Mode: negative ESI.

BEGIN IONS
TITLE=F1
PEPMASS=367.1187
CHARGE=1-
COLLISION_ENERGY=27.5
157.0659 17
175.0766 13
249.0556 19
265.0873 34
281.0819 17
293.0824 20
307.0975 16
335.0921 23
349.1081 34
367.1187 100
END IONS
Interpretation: Ion formula C21H19O6-; adduct and structure open. Confidence 0.98.
Fragment ions: m/z 157.0659 C11H9O-; m/z 175.0766 C11H11O2- loss of C10H8O4; m/z 249.0556 C16H9O3- loss of C5H10O3; m/z 265.0873 C17H13O3- loss of C4H6O3; m/z 281.0819 C17H13O4- loss of C4H6O2; m/z 293.0824 C18H13O4- loss of C3H6O2; m/z 307.0975 C19H15O4- loss of C2H4O2; m/z 335.0921 C20H15O5- loss of CH4O; m/z 349.1081 C21H17O5- loss of H2O; m/z 367.1187 C21H19O6- (precursor)

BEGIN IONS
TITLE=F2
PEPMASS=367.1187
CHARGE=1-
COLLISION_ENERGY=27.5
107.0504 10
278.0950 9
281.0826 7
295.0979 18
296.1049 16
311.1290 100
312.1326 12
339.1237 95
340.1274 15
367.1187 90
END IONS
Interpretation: Ion C21H19O6-, likely [M-H]- of C21H20O6; structure open. Confidence 0.99.
Fragment ions: m/z 107.0504 C7H7O-; m/z 281.0826 C17H13O4- loss of C4H6O2; m/z 295.0979 C18H15O4- loss of C3H4O2; m/z 296.1049 C18H16O4-•; m/z 311.1290 C19H19O4- loss of C2O2; m/z 339.1237 C20H19O5- loss of CO; m/z 367.1187 C21H19O6- (precursor)

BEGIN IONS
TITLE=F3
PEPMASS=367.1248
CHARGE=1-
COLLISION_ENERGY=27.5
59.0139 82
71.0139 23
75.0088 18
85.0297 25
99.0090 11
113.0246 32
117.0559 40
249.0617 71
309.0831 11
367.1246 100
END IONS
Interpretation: Ion formula C14H23O11-; adduct and structure open. Confidence 0.99.
Fragment ions: m/z 59.0139 C2H3O2-; m/z 71.0139 C3H3O2-; m/z 75.0088 C2H3O3-; m/z 85.0297 C4H5O2-; m/z 99.0090 C4H3O3-; m/z 113.0246 C5H5O3-; m/z 117.0559 C5H9O3-; m/z 249.0617 C9H13O8- loss of C5H10O3; m/z 309.0831 C11H17O10- loss of C3H6O; m/z 367.1246 C14H23O11- (precursor)

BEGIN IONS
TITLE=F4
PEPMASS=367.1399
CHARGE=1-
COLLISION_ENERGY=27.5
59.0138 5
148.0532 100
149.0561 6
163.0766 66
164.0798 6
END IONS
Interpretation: Ion C18H23O8-, likely [M-H]- of C18H24O8; structure open. Confidence 0.97.
Fragment ions: m/z 59.0138 C2H3O2-; m/z 148.0532 C9H8O2-•; m/z 163.0766 C10H11O2-

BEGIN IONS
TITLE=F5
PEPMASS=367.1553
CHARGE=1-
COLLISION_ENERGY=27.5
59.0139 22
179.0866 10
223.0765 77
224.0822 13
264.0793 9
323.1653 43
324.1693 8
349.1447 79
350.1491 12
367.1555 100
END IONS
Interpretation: Ion C22H23O5-, likely [M-H]- of C22H24O5; structure open. Confidence 0.98.
Fragment ions: m/z 59.0139 C2H3O2-; m/z 179.0866 C14H11- loss of C8H12O5; m/z 223.0765 C15H11O2- loss of C7H12O3; m/z 264.0793 C17H12O3-•; m/z 323.1653 C21H23O3- loss of CO2; m/z 349.1447 C22H21O4- loss of H2O; m/z 367.1555 C22H23O5- (precursor)

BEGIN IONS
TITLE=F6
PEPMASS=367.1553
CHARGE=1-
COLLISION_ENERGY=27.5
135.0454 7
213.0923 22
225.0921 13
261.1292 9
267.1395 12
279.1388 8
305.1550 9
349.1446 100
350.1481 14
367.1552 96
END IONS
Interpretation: Ion C22H23O5-, likely [M-H]- of C22H24O5; structure open. Confidence 0.97.
Fragment ions: m/z 135.0454 C8H7O2-; m/z 213.0923 C14H13O2- loss of C8H10O3; m/z 225.0921 C15H13O2- loss of C7H10O3; m/z 261.1292 C19H17O- loss of C3H6O4; m/z 267.1395 C18H19O2- loss of C4H4O3; m/z 279.1388 C19H19O2- loss of C3H4O3; m/z 305.1550 C21H21O2- loss of CH2O3; m/z 349.1446 C22H21O4- loss of H2O; m/z 367.1552 C22H23O5- (precursor)

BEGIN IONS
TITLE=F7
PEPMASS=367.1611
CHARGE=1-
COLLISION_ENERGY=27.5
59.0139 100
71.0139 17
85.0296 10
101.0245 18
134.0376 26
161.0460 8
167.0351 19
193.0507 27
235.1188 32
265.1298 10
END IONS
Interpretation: Ion C15H27O10-, likely [M-H]- of C15H28O10; structure open. Confidence 0.95.
Fragment ions: m/z 59.0139 C2H3O2-; m/z 71.0139 C3H3O2-; m/z 85.0296 C4H5O2-; m/z 101.0245 C4H5O3-; m/z 134.0376 C8H6O2-•; m/z 161.0460 C6H9O5-; m/z 167.0351 C8H7O4-; m/z 193.0507 C10H9O4- loss of C5H18O6; m/z 235.1188 C10H19O6- loss of C5H8O4; m/z 265.1298 C11H21O7- loss of C4H6O3

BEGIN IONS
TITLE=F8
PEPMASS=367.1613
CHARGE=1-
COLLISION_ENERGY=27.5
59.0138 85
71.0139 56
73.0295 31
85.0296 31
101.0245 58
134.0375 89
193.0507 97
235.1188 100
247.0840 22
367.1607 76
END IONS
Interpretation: Ion C15H27O10-, likely [M-H]- of C15H28O10; structure open. Confidence 0.97.
Fragment ions: m/z 59.0138 C2H3O2-; m/z 71.0139 C3H3O2-; m/z 73.0295 C3H5O2-; m/z 85.0296 C4H5O2-; m/z 101.0245 C4H5O3-; m/z 134.0375 C8H6O2-•; m/z 193.0507 C10H9O4- loss of C5H18O6; m/z 235.1188 C10H19O6- loss of C5H8O4; m/z 367.1607 C15H27O10- (precursor)

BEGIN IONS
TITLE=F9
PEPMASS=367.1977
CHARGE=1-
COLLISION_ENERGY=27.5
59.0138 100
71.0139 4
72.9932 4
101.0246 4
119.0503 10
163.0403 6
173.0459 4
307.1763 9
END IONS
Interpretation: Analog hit: 2-(hydroxymethyl)-6-(3-hydroxy-6-methylheptoxy)oxane-3,4,5-triol | CC(C)CCC(O)CCOC1OC(CO)C(O)C(O)C1O | [M+HCOO]- | delta +14.0157 | +CH2. Formula C15H30O7, [M+HCOO]-. Likely change: one more CH2 (methylated form or homolog). Treat the relationship as a lead only.
Fragment ions: m/z 59.0138 C2H3O2-; m/z 71.0139 C3H3O2-; m/z 101.0246 C4H5O3-; m/z 307.1763 C14H27O7- loss of C2H4O2

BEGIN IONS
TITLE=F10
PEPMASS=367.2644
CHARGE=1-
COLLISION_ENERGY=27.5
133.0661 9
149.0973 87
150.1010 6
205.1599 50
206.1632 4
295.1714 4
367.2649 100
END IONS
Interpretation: Ion C25H35O2-, likely [M-H]- of C25H36O2; structure open. Likely class: Benzene and substituted derivatives. Confidence 1.00.
Fragment ions: m/z 133.0661 C9H9O-; m/z 149.0973 C10H13O-; m/z 205.1599 C14H21O- loss of C11H14O; m/z 295.1714 C20H23O2- loss of C5H12; m/z 367.2649 C25H35O2- (precursor)
Structure candidates for C25H36O2 [M-H]-, most likely first: 18% CC(C)(C)CC(C)(C)c1ccc(O)c(Cc2cc(C(C)(C)C)ccc2O)c1 (in silico); 4% CC(C)(C)c1cc(Cc2cccc(C(C)(C)C)c2O)c(O)c(C(C)(C)C)c1; 3% CC(C)(C)c1ccc(O)c(Cc2cc(C(C)(C)C)cc(C(C)(C)C)c2O)c1 (in silico); 75% not listed

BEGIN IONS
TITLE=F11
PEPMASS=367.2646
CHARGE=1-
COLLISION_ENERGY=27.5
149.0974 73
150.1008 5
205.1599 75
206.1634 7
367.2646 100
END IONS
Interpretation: Ion C25H35O2-, likely [M-H]- of C25H36O2; structure open. Likely class: Benzene and substituted derivatives. Confidence 1.00.
Fragment ions: m/z 149.0974 C10H13O-; m/z 205.1599 C14H21O- loss of C11H14O; m/z 367.2646 C25H35O2- (precursor)
Structure candidates for C25H36O2 [M-H]-, most likely first: 18% CC(C)(C)CC(C)(C)c1ccc(O)c(Cc2cc(C(C)(C)C)ccc2O)c1 (in silico); 4% CC(C)(C)c1cc(Cc2cccc(C(C)(C)C)c2O)c(O)c(C(C)(C)C)c1; 3% CC(C)(C)c1ccc(O)c(Cc2cc(C(C)(C)C)cc(C(C)(C)C)c2O)c1 (in silico); 75% not listed

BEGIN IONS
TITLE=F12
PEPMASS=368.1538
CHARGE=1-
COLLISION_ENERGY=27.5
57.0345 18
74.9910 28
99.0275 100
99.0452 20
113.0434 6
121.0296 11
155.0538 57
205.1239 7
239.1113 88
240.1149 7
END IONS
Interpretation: Ion C18H26NO5S-, likely [M-H]- of C18H27NO5S; structure open. Likely class: Carboxylic acids and derivatives. Confidence 0.92.
Fragment ions: m/z 57.0345 C3H5O-; m/z 74.9910 C2H3OS-; m/z 99.0275 C5H7S-; m/z 99.0452 C5H7O2-; m/z 113.0434 C6H9S-; m/z 121.0296 C7H5O2-; m/z 155.0538 C8H11OS-; m/z 205.1239 C13H17O2- loss of C5H9NO3S; m/z 239.1113 C13H19O2S- loss of C5H7NO3

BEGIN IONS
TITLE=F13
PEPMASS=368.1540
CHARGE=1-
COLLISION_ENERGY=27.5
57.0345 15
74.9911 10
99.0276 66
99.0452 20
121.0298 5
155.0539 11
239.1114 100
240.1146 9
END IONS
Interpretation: Ion C18H26NO5S-, likely [M-H]- of C18H27NO5S; structure open. Likely class: Carboxylic acids and derivatives. Confidence 0.92.
Fragment ions: m/z 57.0345 C3H5O-; m/z 74.9911 C2H3OS-; m/z 99.0276 C5H7S-; m/z 99.0452 C5H7O2-; m/z 121.0298 C7H5O2-; m/z 155.0539 C8H11OS-; m/z 239.1114 C13H19O2S- loss of C5H7NO3

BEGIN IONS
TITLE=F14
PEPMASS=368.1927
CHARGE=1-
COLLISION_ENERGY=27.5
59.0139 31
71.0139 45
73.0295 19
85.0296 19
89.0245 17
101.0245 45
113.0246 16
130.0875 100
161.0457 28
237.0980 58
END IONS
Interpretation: Tentative composition C15H30NO9-. Confidence 0.57.
Fragment ions: m/z 59.0139 C2H3O2-; m/z 71.0139 C3H3O2-; m/z 73.0295 C3H5O2-; m/z 85.0296 C4H5O2-; m/z 89.0245 C3H5O3-; m/z 101.0245 C4H5O3-; m/z 113.0246 C5H5O3-; m/z 130.0875 C6H12NO2-; m/z 161.0457 C6H9O5-; m/z 237.0980 C9H17O7- loss of C6H13NO2

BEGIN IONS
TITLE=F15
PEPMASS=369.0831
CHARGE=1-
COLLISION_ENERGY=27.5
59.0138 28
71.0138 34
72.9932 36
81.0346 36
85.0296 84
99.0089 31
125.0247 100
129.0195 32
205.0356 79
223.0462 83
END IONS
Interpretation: Ion C16H17O10-, likely [M-H]- of C16H18O10; structure open. Confidence 0.98.
Fragment ions: m/z 59.0138 C2H3O2-; m/z 71.0138 C3H3O2-; m/z 72.9932 C2HO3-; m/z 81.0346 C5H5O-; m/z 85.0296 C4H5O2-; m/z 99.0089 C4H3O3-; m/z 125.0247 C6H5O3-; m/z 129.0195 C5H5O4-; m/z 205.0356 C7H9O7- loss of C9H8O3; m/z 223.0462 C7H11O8- loss of C9H6O2

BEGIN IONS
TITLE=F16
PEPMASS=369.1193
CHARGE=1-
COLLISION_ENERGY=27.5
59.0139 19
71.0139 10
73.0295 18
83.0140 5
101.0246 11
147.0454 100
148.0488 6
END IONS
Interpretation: Level 3: related to the [M-H]- ion of 1-(4-hydroxyphenyl)-3-[(2R,3R,4S,5S,6R)-3,4,5-trihydroxy-6-(hydroxymethyl)oxan-2-yl]oxypropan-1-one, O=C(CCOC1OC(CO)C(O)C(O)C1O)c1ccc(O)cc1, with +C2H2O (+42.0106 Da). Ion C17H21O9-, neutral C17H22O9. Reads as an acetyl group added. The link is tentative.
Fragment ions: m/z 59.0139 C2H3O2-; m/z 71.0139 C3H3O2-; m/z 73.0295 C3H5O2-; m/z 83.0140 C4H3O2-; m/z 101.0246 C4H5O3-; m/z 147.0454 C9H7O2-

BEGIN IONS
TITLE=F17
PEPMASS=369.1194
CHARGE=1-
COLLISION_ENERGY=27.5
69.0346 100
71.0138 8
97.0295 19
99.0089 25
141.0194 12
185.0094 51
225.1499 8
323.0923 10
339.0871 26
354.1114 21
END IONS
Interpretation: Ion C17H21O9-, likely [M-H]- of C17H22O9; structure open. Confidence 0.94.
Fragment ions: m/z 69.0346 C4H5O-; m/z 71.0138 C3H3O2-; m/z 97.0295 C5H5O2-; m/z 99.0089 C4H3O3-; m/z 141.0194 C6H5O4-; m/z 185.0094 C7H5O6- loss of C10H16O3

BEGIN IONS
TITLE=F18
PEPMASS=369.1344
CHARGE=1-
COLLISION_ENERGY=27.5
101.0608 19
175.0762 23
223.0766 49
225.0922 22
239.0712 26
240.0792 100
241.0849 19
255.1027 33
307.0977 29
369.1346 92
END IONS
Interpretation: Ion formula C21H21O6-; adduct and structure open. Confidence 1.00.
Fragment ions: m/z 101.0608 C5H9O2-; m/z 175.0762 C11H11O2- loss of C10H10O4; m/z 223.0766 C15H11O2- loss of C6H10O4; m/z 225.0922 C15H13O2- loss of C6H8O4; m/z 239.0712 C15H11O3- loss of C6H10O3; m/z 240.0792 C15H12O3-•; m/z 255.1027 C16H15O3- loss of C5H6O3; m/z 307.0977 C19H15O4- loss of C2H6O2; m/z 369.1346 C21H21O6- (precursor)

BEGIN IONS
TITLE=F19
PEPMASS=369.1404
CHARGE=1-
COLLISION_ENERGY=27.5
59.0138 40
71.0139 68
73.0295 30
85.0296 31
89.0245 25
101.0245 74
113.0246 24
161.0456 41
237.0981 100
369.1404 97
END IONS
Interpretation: Ion formula C14H25O11-; adduct and structure open. Confidence 1.00.
Fragment ions: m/z 59.0138 C2H3O2-; m/z 71.0139 C3H3O2-; m/z 73.0295 C3H5O2-; m/z 85.0296 C4H5O2-; m/z 89.0245 C3H5O3-; m/z 101.0245 C4H5O3-; m/z 113.0246 C5H5O3-; m/z 161.0456 C6H9O5-; m/z 237.0981 C9H17O7- loss of C5H8O4; m/z 369.1404 C14H25O11- (precursor)

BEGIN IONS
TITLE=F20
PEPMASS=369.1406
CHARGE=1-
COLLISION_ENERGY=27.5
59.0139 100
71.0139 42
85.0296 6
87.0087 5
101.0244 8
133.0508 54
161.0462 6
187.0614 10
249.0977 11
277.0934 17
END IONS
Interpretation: Ion formula C14H25O11-; adduct and structure open. Confidence 0.99.
Fragment ions: m/z 59.0139 C2H3O2-; m/z 71.0139 C3H3O2-; m/z 85.0296 C4H5O2-; m/z 87.0087 C3H3O3-; m/z 101.0244 C4H5O3-; m/z 133.0508 C5H9O4-; m/z 161.0462 C6H9O5-; m/z 187.0614 C8H11O5- loss of C6H14O6; m/z 249.0977 C10H17O7- loss of C4H8O4; m/z 277.0934 C11H17O8- loss of C3H8O3

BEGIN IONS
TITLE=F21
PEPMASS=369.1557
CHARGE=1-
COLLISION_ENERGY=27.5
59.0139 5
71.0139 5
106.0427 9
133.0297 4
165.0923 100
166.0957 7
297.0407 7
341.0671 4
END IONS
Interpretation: Ion C18H25O8-, likely [M-H]- of C18H26O8; structure open. Confidence 0.95.
Fragment ions: m/z 59.0139 C2H3O2-; m/z 71.0139 C3H3O2-; m/z 133.0297 C8H5O2-; m/z 165.0923 C10H13O2-

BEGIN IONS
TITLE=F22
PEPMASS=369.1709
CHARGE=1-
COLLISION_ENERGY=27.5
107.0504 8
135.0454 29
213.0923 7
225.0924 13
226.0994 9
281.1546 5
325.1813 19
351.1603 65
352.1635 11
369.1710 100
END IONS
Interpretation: Ion C22H25O5-, likely [M-H]- of C22H26O5; structure open. Confidence 1.00.
Fragment ions: m/z 107.0504 C7H7O-; m/z 135.0454 C8H7O2-; m/z 213.0923 C14H13O2- loss of C8H12O3; m/z 225.0924 C15H13O2- loss of C7H12O3; m/z 226.0994 C15H14O2-•; m/z 281.1546 C19H21O2- loss of C3H4O3; m/z 325.1813 C21H25O3- loss of CO2; m/z 351.1603 C22H23O4- loss of H2O; m/z 369.1710 C22H25O5- (precursor)
Structure candidates for C22H26O5 [M-H]-, most likely first: 8% O=C(O)CCCC=CCC1C(C=CC(O)c2ccccc2)C2OC1C1OC21; 5% CC(=CCc1c(O)cc(CCc2ccccc2)c(C(=O)O)c1O)CCCO (in silico); 87% not listed

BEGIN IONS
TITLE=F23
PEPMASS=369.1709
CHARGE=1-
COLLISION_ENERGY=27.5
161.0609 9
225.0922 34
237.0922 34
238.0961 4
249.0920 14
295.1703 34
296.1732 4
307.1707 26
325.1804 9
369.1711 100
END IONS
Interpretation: Ion C22H25O5-, likely [M-H]- of C22H26O5; structure open. Confidence 0.98.
Fragment ions: m/z 161.0609 C10H9O2-; m/z 225.0922 C15H13O2- loss of C7H12O3; m/z 237.0922 C16H13O2- loss of C6H12O3; m/z 249.0920 C17H13O2- loss of C5H12O3; m/z 295.1703 C20H23O2- loss of C2H2O3; m/z 307.1707 C21H23O2- loss of CH2O3; m/z 325.1804 C21H25O3- loss of CO2; m/z 369.1711 C22H25O5- (precursor)

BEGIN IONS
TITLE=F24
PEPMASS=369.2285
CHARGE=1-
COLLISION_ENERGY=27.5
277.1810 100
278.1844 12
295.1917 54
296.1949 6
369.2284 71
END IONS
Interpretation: Ion formula C20H33O6-; adduct and structure open. Confidence 0.98.
Fragment ions: m/z 277.1810 C17H25O3- loss of C3H8O3; m/z 295.1917 C17H27O4- loss of C3H6O2; m/z 369.2284 C20H33O6- (precursor)

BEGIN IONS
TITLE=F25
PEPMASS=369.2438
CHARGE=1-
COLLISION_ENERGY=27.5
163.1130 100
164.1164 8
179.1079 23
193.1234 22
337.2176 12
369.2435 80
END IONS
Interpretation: Ion C24H33O3-, likely [M-H]- of C24H34O3; structure open. Confidence 0.99.
Fragment ions: m/z 163.1130 C11H15O-; m/z 179.1079 C11H15O2- loss of C13H18O; m/z 193.1234 C12H17O2- loss of C12H16O; m/z 337.2176 C23H29O2- loss of CH4O; m/z 369.2435 C24H33O3- (precursor)

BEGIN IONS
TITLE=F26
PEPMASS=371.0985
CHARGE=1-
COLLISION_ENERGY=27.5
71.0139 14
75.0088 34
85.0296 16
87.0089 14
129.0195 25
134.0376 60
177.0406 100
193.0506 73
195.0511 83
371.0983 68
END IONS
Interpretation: Ion formula C16H19O10-; adduct and structure open. Confidence 1.00.
Fragment ions: m/z 71.0139 C3H3O2-; m/z 75.0088 C2H3O3-; m/z 85.0296 C4H5O2-; m/z 87.0089 C3H3O3-; m/z 129.0195 C5H5O4-; m/z 134.0376 C8H6O2-•; m/z 177.0406 C6H9O6- loss of C10H10O4; m/z 193.0506 C10H9O4- loss of C6H10O6; m/z 195.0511 C6H11O7- loss of C10H8O3; m/z 371.0983 C16H19O10- (precursor)

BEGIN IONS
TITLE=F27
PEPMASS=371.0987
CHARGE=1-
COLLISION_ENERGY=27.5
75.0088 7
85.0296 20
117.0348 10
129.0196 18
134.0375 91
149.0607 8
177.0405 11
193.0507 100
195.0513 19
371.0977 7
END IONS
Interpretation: Ion C16H19O10-, likely [M-H]- of C16H20O10; structure open. Confidence 0.98.
Fragment ions: m/z 75.0088 C2H3O3-; m/z 85.0296 C4H5O2-; m/z 117.0348 C8H5O-; m/z 129.0196 C5H5O4-; m/z 134.0375 C8H6O2-•; m/z 149.0607 C9H9O2-; m/z 177.0405 C6H9O6- loss of C10H10O4; m/z 193.0507 C10H9O4- loss of C6H10O6; m/z 195.0513 C6H11O7- loss of C10H8O3; m/z 371.0977 C16H19O10- (precursor)
Structure candidates for C16H20O10 [M-H]-, most likely first: 11% COc1cc(C=CC(=O)OCC(O)C(O)C(O)C(O)C(=O)O)ccc1O (in silico); 7% COc1cc(C=CC(=O)OC(C(=O)O)C(O)C(O)C(O)CO)ccc1O; 82% not listed

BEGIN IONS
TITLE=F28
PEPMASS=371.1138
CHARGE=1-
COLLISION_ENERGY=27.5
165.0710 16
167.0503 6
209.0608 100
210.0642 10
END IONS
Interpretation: Ion C20H19O7-, likely [M-H]- of C20H20O7; structure open. Likely class: Organooxygen compounds. Confidence 1.00.
Fragment ions: m/z 165.0710 C13H9-; m/z 167.0503 C12H7O-; m/z 209.0608 C14H9O2- loss of C6H10O5

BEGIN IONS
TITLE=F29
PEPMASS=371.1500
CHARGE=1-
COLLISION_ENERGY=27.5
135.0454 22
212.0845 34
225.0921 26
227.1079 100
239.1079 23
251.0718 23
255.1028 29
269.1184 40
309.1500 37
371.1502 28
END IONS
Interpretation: Ion C21H23O6-, likely [M-H]- of C21H24O6; structure open. Likely class: Stilbenes. Confidence 1.00.
Fragment ions: m/z 135.0454 C8H7O2-; m/z 212.0845 C14H12O2-•; m/z 225.0921 C15H13O2- loss of C6H10O4; m/z 227.1079 C15H15O2- loss of C6H8O4; m/z 239.1079 C16H15O2- loss of C5H8O4; m/z 251.0718 C16H11O3- loss of C5H12O3; m/z 255.1028 C16H15O3- loss of C5H8O3; m/z 269.1184 C17H17O3- loss of C4H6O3; m/z 309.1500 C20H21O3- loss of CH2O3; m/z 371.1502 C21H23O6- (precursor)

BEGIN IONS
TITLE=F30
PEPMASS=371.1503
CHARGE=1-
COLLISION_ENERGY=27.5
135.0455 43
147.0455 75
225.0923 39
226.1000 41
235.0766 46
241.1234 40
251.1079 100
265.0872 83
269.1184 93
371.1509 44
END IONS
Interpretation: Ion C21H23O6-, likely [M-H]- of C21H24O6; structure open. Confidence 0.99.
Fragment ions: m/z 135.0455 C8H7O2-; m/z 147.0455 C9H7O2-; m/z 225.0923 C15H13O2- loss of C6H10O4; m/z 226.1000 C15H14O2-•; m/z 235.0766 C16H11O2- loss of C5H12O4; m/z 241.1234 C16H17O2- loss of C5H6O4; m/z 251.1079 C17H15O2- loss of C4H8O4; m/z 265.0872 C17H13O3- loss of C4H10O3; m/z 269.1184 C17H17O3- loss of C4H6O3; m/z 371.1509 C21H23O6- (precursor)

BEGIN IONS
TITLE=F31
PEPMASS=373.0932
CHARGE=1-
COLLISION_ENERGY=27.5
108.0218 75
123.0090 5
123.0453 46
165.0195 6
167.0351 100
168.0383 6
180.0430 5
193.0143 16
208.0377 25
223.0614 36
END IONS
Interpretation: Ion formula C19H17O8-; adduct and structure open. Confidence 1.00.
Fragment ions: m/z 108.0218 C6H4O2-•; m/z 123.0453 C7H7O2-; m/z 165.0195 C8H5O4-; m/z 167.0351 C8H7O4-; m/z 193.0143 C9H5O5- loss of C10H12O3; m/z 208.0377 C10H8O5-•; m/z 223.0614 C11H11O5- loss of C8H6O3

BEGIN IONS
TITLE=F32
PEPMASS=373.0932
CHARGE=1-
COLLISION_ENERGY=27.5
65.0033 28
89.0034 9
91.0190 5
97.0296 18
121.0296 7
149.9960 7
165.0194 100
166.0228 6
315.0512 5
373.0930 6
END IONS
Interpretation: Ion formula C19H17O8-; adduct and structure open. Confidence 1.00.
Fragment ions: m/z 65.0033 C4HO-; m/z 97.0296 C5H5O2-; m/z 121.0296 C7H5O2-; m/z 165.0194 C8H5O4-; m/z 315.0512 C16H11O7- loss of C3H6O; m/z 373.0930 C19H17O8- (precursor)

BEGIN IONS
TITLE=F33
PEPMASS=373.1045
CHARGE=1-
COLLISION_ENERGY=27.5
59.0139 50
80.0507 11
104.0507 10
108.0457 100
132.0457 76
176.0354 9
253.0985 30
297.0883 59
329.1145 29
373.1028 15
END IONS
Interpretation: Tentative composition C18H17N2O7-. Confidence 0.57.
Fragment ions: m/z 59.0139 C2H3O2-; m/z 80.0507 C5H6N-; m/z 104.0507 C7H6N-; m/z 108.0457 C6H6NO-; m/z 132.0457 C8H6NO-; m/z 176.0354 C9H6NO3- loss of C9H11NO4; m/z 253.0985 C15H13N2O2- loss of C3H4O5; m/z 297.0883 C16H13N2O4- loss of C2H4O3; m/z 329.1145 C17H17N2O5- loss of CO2; m/z 373.1028 C18H17N2O7- (precursor)

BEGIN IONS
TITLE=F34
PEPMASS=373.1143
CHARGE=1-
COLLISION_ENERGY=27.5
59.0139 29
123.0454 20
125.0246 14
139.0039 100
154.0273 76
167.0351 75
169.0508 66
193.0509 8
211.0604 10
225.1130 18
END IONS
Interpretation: Ion C16H21O10-, likely [M-H]- of C16H22O10; structure open. Likely class: Organooxygen compounds. Confidence 0.99.
Fragment ions: m/z 59.0139 C2H3O2-; m/z 123.0454 C7H7O2-; m/z 125.0246 C6H5O3-; m/z 154.0273 C7H6O4-•; m/z 167.0351 C8H7O4-; m/z 169.0508 C8H9O4-; m/z 193.0509 C10H9O4- loss of C6H12O6; m/z 225.1130 C12H17O4- loss of C4H4O6
Structure candidates for C16H22O10 [M-H]-, most likely first: 15% COc1cc(O)cc(OC)c1OC1OC(COC(C)=O)C(O)C(O)C1O; 85% not listed

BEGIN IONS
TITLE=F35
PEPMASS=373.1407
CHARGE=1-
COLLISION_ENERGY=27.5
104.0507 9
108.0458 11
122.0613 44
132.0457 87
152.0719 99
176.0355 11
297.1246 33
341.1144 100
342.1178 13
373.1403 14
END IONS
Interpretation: Ion C19H21N2O6-, likely [M-H]- of C19H22N2O6; structure open. Confidence 0.90.
Fragment ions: m/z 104.0507 C7H6N-; m/z 108.0458 C6H6NO-; m/z 122.0613 C7H8NO-; m/z 132.0457 C8H6NO-; m/z 152.0719 C8H10NO2-; m/z 176.0355 C9H6NO3- loss of C10H15NO3; m/z 297.1246 C17H17N2O3- loss of C2H4O3; m/z 341.1144 C18H17N2O5- loss of CH4O; m/z 373.1403 C19H21N2O6- (precursor)

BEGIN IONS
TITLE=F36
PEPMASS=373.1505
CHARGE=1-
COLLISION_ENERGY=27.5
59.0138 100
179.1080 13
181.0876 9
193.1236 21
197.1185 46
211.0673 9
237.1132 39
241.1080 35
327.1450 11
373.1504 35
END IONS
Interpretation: Ion formula C17H25O9-; adduct and structure open. Confidence 1.00.
Fragment ions: m/z 59.0138 C2H3O2-; m/z 179.1080 C11H15O2- loss of C6H10O7; m/z 181.0876 C10H13O3- loss of C7H12O6; m/z 193.1236 C12H17O2- loss of C5H8O7; m/z 197.1185 C11H17O3- loss of C6H8O6; m/z 237.1132 C13H17O4- loss of C4H8O5; m/z 241.1080 C12H17O5- loss of C5H8O4; m/z 327.1450 C16H23O7- loss of CH2O2; m/z 373.1504 C17H25O9- (precursor)

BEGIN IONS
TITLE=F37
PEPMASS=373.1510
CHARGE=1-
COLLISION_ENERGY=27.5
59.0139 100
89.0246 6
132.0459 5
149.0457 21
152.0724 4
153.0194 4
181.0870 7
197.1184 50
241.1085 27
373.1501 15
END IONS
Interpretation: Ion formula C17H25O9-; adduct and structure open. Confidence 1.00.
Fragment ions: m/z 59.0139 C2H3O2-; m/z 89.0246 C3H5O3-; m/z 149.0457 C5H9O5-; m/z 153.0194 C7H5O4-; m/z 181.0870 C10H13O3- loss of C7H12O6; m/z 197.1184 C11H17O3- loss of C6H8O6; m/z 241.1085 C12H17O5- loss of C5H8O4; m/z 373.1501 C17H25O9- (precursor)

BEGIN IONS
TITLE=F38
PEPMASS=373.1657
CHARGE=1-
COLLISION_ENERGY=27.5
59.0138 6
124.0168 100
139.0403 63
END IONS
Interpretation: Ion C21H25O6-, likely [M-H]- of C21H26O6; structure open. Confidence 0.96.
Fragment ions: m/z 59.0138 C2H3O2-; m/z 124.0168 C6H4O3-•; m/z 139.0403 C7H7O3-

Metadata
Study organism: Amorpha fruticosa
Acquired on: Q Exactive
Title: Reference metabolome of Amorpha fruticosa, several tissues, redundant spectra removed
